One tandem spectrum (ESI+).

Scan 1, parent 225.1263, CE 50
strong (>30%): 58.065 [C3H8N+ (C5H13NO3S lost)] 168.069 [C5H14NO3S+ (C3H7N lost)] 225.126 [precursor]
medium (5-30%): 69.101 69.999 75.012 94.869
Annotation: Ion formula C8H21N2O3S+; adduct and structure open. Estimated probability 0.96. RT = 11.8 min

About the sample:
Organism: Homo sapiens (uninfected)
Instrument: Thermo Orbitrap Exploris 240
Sample metadata: health: uninfected; time: 8 h; treatment: vehicle (DMSO); material: red blood cells; chromatography: HILIC; Atlantis Premier BEH Z-HILIC (100 x 2.1mm, 1.7um)
Title: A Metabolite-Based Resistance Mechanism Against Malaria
